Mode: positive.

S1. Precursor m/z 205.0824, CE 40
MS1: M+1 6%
above 60% of base peak	84.045 [C4H6NO+],130.050 [C5H8NO3+ (loss of C2H5NO2)]
25-60%	76.040 [C2H6NO2+],142.050 [C6H8NO3+ (loss of CH5NO2)],188.056 [C7H10NO5+ (loss of NH3)]
5-25%	149.024,205.082 [C7H13N2O5+ (precursor)]
ID: Putatively Glutamylglycine (C7H12N2O5, [M+H]+): NC(CCC(=O)NCC(=O)O)C(=O)O. Belongs to Carboxylic acids and derivatives. Retention 581 s.

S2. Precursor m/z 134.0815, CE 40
above 60% of base peak	74.024 [C2H4NO2+ (loss of C3H8O)],88.040 [C3H6NO2+ (loss of C2H6O)]
5-25%	58.902
ID: Likely formula C5H11NO3 ([M+H]+, ion C5H12NO3+). Retention 585 s.

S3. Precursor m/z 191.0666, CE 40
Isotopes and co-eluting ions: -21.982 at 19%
above 60% of base peak	70.029 [C3H4NO+],74.024 [C2H4NO2+],76.040 [C2H6NO2+],145.061 [C5H9N2O3+ (loss of CH2O2)]
25-60%	88.040 [C3H6NO2+],99.064,110.024 [C5H4NO2+ (loss of CH7NO3)],116.071 [C5H10NO2+ (loss of CHNO3)],117.074,150.027,191.067 [C6H11N2O5+ (precursor)]
5-25%	59.050 [C3H7O+],98.061 [C5H8NO+ (loss of CH3NO4)],120.984,121.102,135.117,149.024,156.030 [C6H6NO4+ (loss of H2O + NH3)]
ID: Likely formula C6H10N2O5 ([M+H]+, ion C6H11N2O5+). Retention 585 s.
Candidates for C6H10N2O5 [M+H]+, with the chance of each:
- H-ASP(GLY-OH)-OH, NC(CC(=O)NCC(=O)O)C(=O)O (10%)
- NC(CC(=O)O)C(=O)NCC(=O)O (6%)
- not listed (84%)

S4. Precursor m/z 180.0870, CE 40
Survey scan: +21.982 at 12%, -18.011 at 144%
above 60% of base peak	180.087 [C6H14NO5+ (precursor)]
25-60%	70.065 [C4H8N+],85.028 [C4H5O2+ (loss of C2H9NO3)],89.060 [C4H9O2+ (loss of C2H5NO3)],98.060 [C5H8NO+ (loss of CH6O4)],99.044 [C5H7O2+ (loss of CH7NO3)],117.055 [C5H9O3+ (loss of CH5NO2)],162.077 [C6H12NO4+ (loss of H2O)]
5-25%	105.034,107.070 [C4H11O3+ (loss of C2H3NO2)],120.081,134.081 [C5H12NO3+ (loss of CH2O2)],137.107,144.066 [C6H10NO3+ (loss of 2 H2O)],152.071,152.107,163.087,163.133
ID: Likely formula C6H13NO5 ([M+H]+, ion C6H14NO5+). Likely class: Carboxylic acids and derivatives. Retention 593 s.
Candidates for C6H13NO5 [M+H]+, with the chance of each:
- 2-amino-4,5-dihydroxy-4-(hydroxymethyl)pentanoic acid, NC(CC(O)(CO)CO)C(=O)O (4%)
- NC(C(=O)O)C(O)CC(O)CO (in silico) (3%)
- 2-amino-4,5,6-trihydroxyhexanoic acid, NC(CC(O)C(O)CO)C(=O)O (in silico) (3%)
- not listed (90%)

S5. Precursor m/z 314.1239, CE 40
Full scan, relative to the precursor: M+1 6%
above 60% of base peak	121.065 [C8H9O+]
5-25%	91.054 [C7H7+],92.058,138.092 [C8H12NO+],314.124 [C14H20NO7+ (precursor)]
below 5%	149.024 [C8H5O3+]
ID: The ion is C14H20NO7+. Likely class: Organooxygen compounds. Retention 597 s.

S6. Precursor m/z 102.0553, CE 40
above 60% of base peak	56.050 [C3H6N+ (loss of CH2O2)],60.081,74.097,102.055 [C4H8NO2+ (precursor)]
25-60%	58.065 [C3H8N+ (loss of CO2)],59.061,60.045 [C2H6NO+ (loss of C2H2O)],74.060 [C3H8NO+ (loss of CO)]
5-25%	74.024 [C2H4NO2+ (loss of C2H4)],84.081,85.029 [C4H5O2+ (loss of NH3)]
ID: The ion is C4H8NO2+. May be an in-source fragment. Retention 598 s.

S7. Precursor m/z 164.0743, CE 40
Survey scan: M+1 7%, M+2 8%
above 60% of base peak	102.055 [C4H8NO2+ (piece *CCC(N)C(=O)O)]
25-60%	56.050 [C3H6N+]
5-25%	74.024 [C2H4NO2+ (loss of C4H10S)],74.060 [C3H8NO+ (loss of C3H6OS)],82.014,84.045 [C4H6NO+ (loss of C2H8OS)],100.025,106.037,120.966
ID: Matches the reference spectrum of S-methylmethionine. Formula C6H14NO2S, ion [M]+, structure C[S+](C)CCC(N)C(=O)O. Regioisomers cannot be ruled out by MS2. Belongs to Carboxylic acids and derivatives. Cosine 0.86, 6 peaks. Retention 599 s.

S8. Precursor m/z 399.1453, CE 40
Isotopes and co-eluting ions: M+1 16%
above 60% of base peak	97.029 [C5H5O2+],136.062 [C5H6N5+ protonated adenine],250.094 [C10H12N5O3+ (piece *CC1OC(n2cnc3c(N)ncnc32)C(O)C1O)]
25-60%	102.055 [C4H8NO2+ (piece *CCC(N)C(=O)O)]
5-25%	56.050 [C3H6N+],69.034 [C4H5O+],74.060 [C3H8NO+],199.074,264.092 [C11H14N5OS+],298.099,304.220
below 5%	74.024 [C2H4NO2+],299.161,399.142 [C15H23N6O5S+ (precursor)]
ID: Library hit: S-adenosyl-L-methionine; C15H23N6O5S; [M]+; C[S+](CCC(N)C(=O)O)CC1OC(n2cnc3c(N)ncnc32)C(O)C1O. A positional isomer or stereoisomer could give the same spectrum. Compound class: Nucleosides, nucleotides, and analogues > 5-deoxyribonucleosides. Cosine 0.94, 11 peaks. Retention 600 s.

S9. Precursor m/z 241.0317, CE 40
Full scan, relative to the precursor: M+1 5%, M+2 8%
above 60% of base peak	120.012 [C3H6NO2S+],151.984 [C3H6NO2S2+ (loss of C3H7NO2)],241.032 [C6H13N2O4S2+ (precursor)]
25-60%	74.006 [C2H4NS+],74.024 [C2H4NO2+],122.027 [C3H8NO2S+]
5-25%	92.016 [C2H6NOS+],125.108,153.999 [C3H8NO2S2+ (loss of C3H5NO2)],171.113,195.026 [C5H11N2O2S2+ (loss of CH2O2)]
below 5%	177.999 [C5H8NO2S2+ (loss of CH5NO2)]
ID: [M+H]+, C6H12N2O4S2, NC(CSSCC(N)C(=O)O)C(=O)O, Cystine [level 2]. Class: Carboxylic acids and derivatives. Retention 601 s.

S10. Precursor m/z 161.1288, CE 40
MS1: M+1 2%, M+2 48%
above 60% of base peak	70.065 [C4H8N+ (loss of C3H9NO2)],116.071 [C5H10NO2+ (loss of C2H7N)]
25-60%	161.129 [C7H17N2O2+ (precursor)]
5-25%	119.957,133.065,144.102 [C7H14NO2+ (loss of NH3)]
ID: The ion is C7H17N2O2+. Likely class: Carboxylic acids and derivatives. Retention 602 s.

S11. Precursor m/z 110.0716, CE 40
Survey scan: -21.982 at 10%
above 60% of base peak	110.071 [C5H8N3+ (precursor)]
25-60%	83.060 [C4H7N2+ (loss of HCN)]
5-25%	65.074,67.042,67.054,68.058,70.065 [C4H8N+ (loss of CN2)],82.065,93.045 [C5H5N2+ (loss of NH3)]
ID: The ion is C5H8N3+. Retention 604 s.

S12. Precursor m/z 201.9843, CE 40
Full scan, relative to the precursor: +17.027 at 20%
above 60% of base peak	120.012 [C3H6NO2S+ (loss of H2O3S)]
25-60%	74.006 [C2H4NS+]
5-25%	62.061,102.092,122.027 [C3H8NO2S+ (loss of SO3)],201.984 [C3H8NO5S2+ (precursor)]
ID: Formula C3H7NO5S2, ion [M+H]+. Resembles Cysteine-S-sulfate (NC(CSS(=O)(=O)O)C(=O)O) but not peak for peak; possibly an isomer. (Carboxylic acids and derivatives). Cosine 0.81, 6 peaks. Retention 605 s.

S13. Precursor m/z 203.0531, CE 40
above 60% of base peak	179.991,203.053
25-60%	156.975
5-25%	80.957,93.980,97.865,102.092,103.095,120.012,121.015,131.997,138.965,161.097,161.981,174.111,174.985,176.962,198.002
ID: No annotation. Retention 612 s.

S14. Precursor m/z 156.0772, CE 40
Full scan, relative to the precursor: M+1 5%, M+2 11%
above 60% of base peak	110.072 [C5H8N3+ histidine immonium]
5-25%	83.061 [C4H7N2+ (piece *Cc1cnc[nH]1)],95.061 [C5H7N2+ (loss of CH3NO2)],115.964,156.077 [C6H10N3O2+ (precursor)]
below 5%	93.045 [C5H5N2+ (loss of CH5NO2)]
ID: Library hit: histidine; C6H9N3O2; [M+H]+; NC(Cc1cnc[nH]1)C(=O)O. Class: Organic acids and derivatives / Carboxylic acids and derivatives. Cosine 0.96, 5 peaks. Retention 617 s.

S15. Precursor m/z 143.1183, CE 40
above 60% of base peak	126.091 [C7H12NO+ (loss of NH3)]
25-60%	97.101,98.061 [C5H8NO+ (loss of C2H7N)],118.130
ID: The ion is C7H15N2O+. Retention 618 s.

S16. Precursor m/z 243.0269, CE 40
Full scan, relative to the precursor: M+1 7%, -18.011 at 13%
above 60% of base peak	98.984 [H4O4P+]
25-60%	69.034 [C4H5O+],109.029 [C6H5O2+],127.039 [C6H7O3+]
5-25%	81.034 [C5H5O+],85.029 [C4H5O2+],97.029 [C5H5O2+],145.050 [C6H9O4+ (loss of H3PO4)],225.018,243.026 [C6H12O8P+ (precursor)]
below 5%	105.033
ID: The ion is C6H12O8P+. Likely class: Organooxygen compounds. Retention 621 s.

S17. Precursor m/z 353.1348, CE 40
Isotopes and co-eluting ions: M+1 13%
above 60% of base peak	160.076 [C10H10NO+]
5-25%	176.972,177.103 [C10H13N2O+],336.108 [C16H18NO7+ (loss of NH3)],353.135 [C16H21N2O7+ (precursor)]
below 5%	158.961
ID: The ion is C16H21N2O7+. Retention 624 s.

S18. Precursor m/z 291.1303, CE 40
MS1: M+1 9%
above 60% of base peak	70.065 [C4H8N+],291.130 [C10H19N4O6+ (precursor)]
25-60%	116.071 [C5H10NO2+]
5-25%	84.081,88.039 [C3H6NO2+],98.060,113.071 [C5H9N2O+],115.087 [C5H11N2O+],128.071,131.045 [C4H7N2O3+],133.098 [C5H13N2O2+],134.045 [C4H8NO4+],158.056 [C5H8N3O3+],158.093,159.077 [C6H11N2O3+],176.067 [C5H10N3O4+],246.109 [C9H16N3O5+ (loss of CH3NO)],273.120 [C10H17N4O5+ (loss of H2O)]
ID: Formula C10H18N4O6, ion [M+H]+. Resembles Argininosuccinic acid (N=C(NCCCC(N)C(=O)O)NC(CC(=O)O)C(=O)O) but not peak for peak; possibly an isomer. (Carboxylic acids and derivatives). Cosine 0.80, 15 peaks. Retention 627 s.

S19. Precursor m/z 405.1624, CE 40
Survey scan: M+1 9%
above 60% of base peak	84.045 [C4H6NO+],130.050 [C5H8NO3+],147.077 [C5H11N2O3+]
25-60%	276.120 [C10H18N3O6+]
5-25%	97.029 [C5H5O2+],101.071 [C4H9N2O+],102.055 [C4H8NO2+],122.061 [C7H8NO+],168.067 [C8H10NO3+],195.077 [C9H11N2O3+],196.061 [C9H10NO4+],213.088 [C9H13N2O4+],241.082 [C10H13N2O5+],242.065,259.093 [C10H15N2O6+],405.161 [C15H25N4O9+ (precursor)]
below 5%	150.055 [C8H8NO2+],337.970
ID: Likely formula C15H24N4O9 ([M+H]+, ion C15H25N4O9+). Likely class: Carboxylic acids and derivatives. Retention 627 s.
Candidates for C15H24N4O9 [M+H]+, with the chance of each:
- NC(=O)CCC(NC(=O)CCC(NC(=O)CCC(N)C(=O)O)C(=O)O)C(=O)O (44%)
- not listed (56%)

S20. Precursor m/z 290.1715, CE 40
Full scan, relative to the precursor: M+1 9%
above 60% of base peak	84.081 [C5H10N+],161.129 [C7H17N2O2+],290.172 [C12H24N3O5+ (precursor)]
25-60%	70.065 [C4H8N+],84.045 [C4H6NO+],98.097 [C6H12N+],130.087 [C6H12NO2+]
5-25%	88.040 [C3H6NO2+],88.076 [C4H10NO+],100.113 [C6H14N+],116.071 [C5H10NO2+],130.050 [C5H8NO3+],143.118 [C7H15N2O+],200.989,231.035,242.248,254.150 [C12H20N3O3+ (loss of 2 H2O)],272.161 [C12H22N3O4+ (loss of H2O)]
ID: Likely formula C12H23N3O5 ([M+H]+, ion C12H24N3O5+). Likely class: Carboxylic acids and derivatives. Retention 629 s.
Candidates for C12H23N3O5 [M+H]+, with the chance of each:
- CNCCCCC(NC(=O)CCC(N)C(=O)O)C(=O)O (in silico) (15%)
- not listed (85%)

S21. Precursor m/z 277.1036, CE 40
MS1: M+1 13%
above 60% of base peak	84.045 [C4H6NO+],148.061 [C5H10NO4+ (piece *NC(CCC(=O)O)C(=O)O)]
25-60%	102.055 [C4H8NO2+ (piece *CCC(N)C(=O)O)],130.050 [C5H8NO3+ (piece *C(=O)CCC(N)C(=O)O)],277.104 [C10H17N2O7+ (precursor)]
5-25%	168.066 [C8H10NO3+],214.071 [C9H12NO5+ (loss of CH5NO2)],235.190,258.921,260.076
below 5%	85.029 [C4H5O2+]
ID: [M+H]+ of .gamma.-Glutamyl-L-glutamic Acid (C10H16N2O7); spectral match. C(CC(=O)O)C(NC(=O)CCC(N)C(=O)O)C(=O)O. (Organic acids and derivatives / Carboxylic acids and derivatives). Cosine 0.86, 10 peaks. Retention 639 s.

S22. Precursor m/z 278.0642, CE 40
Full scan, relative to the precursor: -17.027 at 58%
above 60% of base peak	84.045,98.984 [H4O4P+],127.039 [C6H7O3+]
25-60%	85.048,130.050,131.054,148.061,149.064,225.016 [C6H10O7P+ (loss of 2 H2O + NH3)],236.940
5-25%	85.029 [C4H5O2+],85.042,102.055,103.059,109.029 [C6H5O2+],213.942,243.027 [C6H12O8P+ (loss of H2O + NH3)],261.081
ID: The ion is C6H17NO9P+. Retention 641 s.

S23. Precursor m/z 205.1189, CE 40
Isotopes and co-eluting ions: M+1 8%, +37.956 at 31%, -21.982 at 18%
above 60% of base peak	84.081 [C5H10N+],149.024
25-60%	130.087 [C6H12NO2+ (loss of C2H5NO2)]
5-25%	57.070 [C4H9+],121.029,142.087 [C7H12NO2+ (loss of CH5NO2)],205.119 [C8H17N2O4+ (precursor)]
below 5%	181.989,188.071
ID: Likely formula C8H16N2O4 ([M+H]+, ion C8H17N2O4+). Likely class: Carboxylic acids and derivatives. Retention 643 s.
Candidates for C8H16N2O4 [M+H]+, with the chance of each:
- CML - carboxymethyl lysine, NC(CCCCNCC(=O)O)C(=O)O (26%)
- not listed (74%)

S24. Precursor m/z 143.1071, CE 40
above 60% of base peak	59.050 [C3H7O+ (loss of C5H8O)],68.062,99.097,118.921
ID: The ion is C8H15O2+. Retention 648 s.

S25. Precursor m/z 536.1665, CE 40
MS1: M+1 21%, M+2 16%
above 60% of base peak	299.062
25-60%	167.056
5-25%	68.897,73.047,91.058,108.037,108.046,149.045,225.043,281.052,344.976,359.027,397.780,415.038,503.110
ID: Unassigned. Retention 651 s.

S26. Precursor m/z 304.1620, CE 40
above 60% of base peak	175.120 [C6H15N4O2+],304.162 [C11H22N5O5+ (precursor)]
25-60%	70.065 [C4H8N+]
5-25%	60.056,69.070 [C5H9+],72.081 [C4H10N+],84.045 [C4H6NO+],111.117 [C8H15+],112.087 [C5H10N3+],114.103 [C5H12N3+],116.071 [C5H10NO2+],130.050 [C5H8NO3+],130.098 [C5H12N3O+],137.108 [C8H13N2+],158.093 [C6H12N3O2+],183.113 [C9H15N2O2+],268.141 [C11H18N5O3+ (loss of 2 H2O)],286.151 [C11H20N5O4+ (loss of H2O)]
ID: Likely formula C11H21N5O5 ([M+H]+, ion C11H22N5O5+). Likely class: Carboxylic acids and derivatives. Retention 654 s.
Candidates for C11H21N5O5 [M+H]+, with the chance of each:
- gamma-Glutamylarginine, N=C(N)NCCCC(NC(=O)CCC(N)C(=O)O)C(=O)O (45%)
- not listed (55%)

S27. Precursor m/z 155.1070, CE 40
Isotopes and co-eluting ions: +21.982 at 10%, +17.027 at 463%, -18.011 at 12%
above 60% of base peak	67.054 [C5H7+ (loss of C4H8O2)],109.102 [C8H13+ (loss of CH2O2)]
25-60%	55.055 [C4H7+],81.070 [C6H9+ (loss of C3H6O2)],83.049 [C5H7O+ (loss of C4H8O)],95.086 [C7H11+ (loss of C2H4O2)],110.071,111.044 [C6H7O2+ (loss of C3H8)],113.060 [C6H9O2+ (loss of C3H6)],114.092
5-25%	69.070 [C5H9+ (loss of C4H6O2)],83.086 [C6H11+ (loss of C3H4O2)],98.984,99.044 [C5H7O2+ (loss of C4H8)],109.065 [C7H9O+ (loss of C2H6O)],127.075 [C7H11O2+ (loss of C2H4)],137.096 [C9H13O+ (loss of H2O)],155.106 [C9H15O2+ (precursor)]
ID: The ion is C9H15O2+. Retention 658 s.

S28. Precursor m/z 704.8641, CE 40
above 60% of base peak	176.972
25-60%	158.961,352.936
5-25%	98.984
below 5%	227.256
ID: No annotation. Retention 664 s.

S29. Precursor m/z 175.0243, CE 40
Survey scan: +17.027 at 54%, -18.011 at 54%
above 60% of base peak	68.997 [C3HO2+],129.019 [C5H5O4+ (loss of CH2O2)],139.003
25-60%	98.984,111.008 [C5H3O3+ (loss of CH2O2 + H2O)],157.014 [C6H5O5+ (loss of H2O)]
5-25%	70.066,87.008 [C3H3O3+ (loss of C3H4O3)],115.003 [C4H3O4+ (loss of C2H4O2)],119.086,133.102
below 5%	105.034
ID: Precursor ion composition C6H7O6+; no structure assigned. Retention 666 s.

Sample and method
Mass spectrometer: Thermo Q Exactive HF-X Orbitrap
Study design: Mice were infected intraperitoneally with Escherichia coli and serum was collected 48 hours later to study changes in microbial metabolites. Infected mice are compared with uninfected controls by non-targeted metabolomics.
Run type: pooled QC
Method: positive ion data-dependent MS/MS
Sample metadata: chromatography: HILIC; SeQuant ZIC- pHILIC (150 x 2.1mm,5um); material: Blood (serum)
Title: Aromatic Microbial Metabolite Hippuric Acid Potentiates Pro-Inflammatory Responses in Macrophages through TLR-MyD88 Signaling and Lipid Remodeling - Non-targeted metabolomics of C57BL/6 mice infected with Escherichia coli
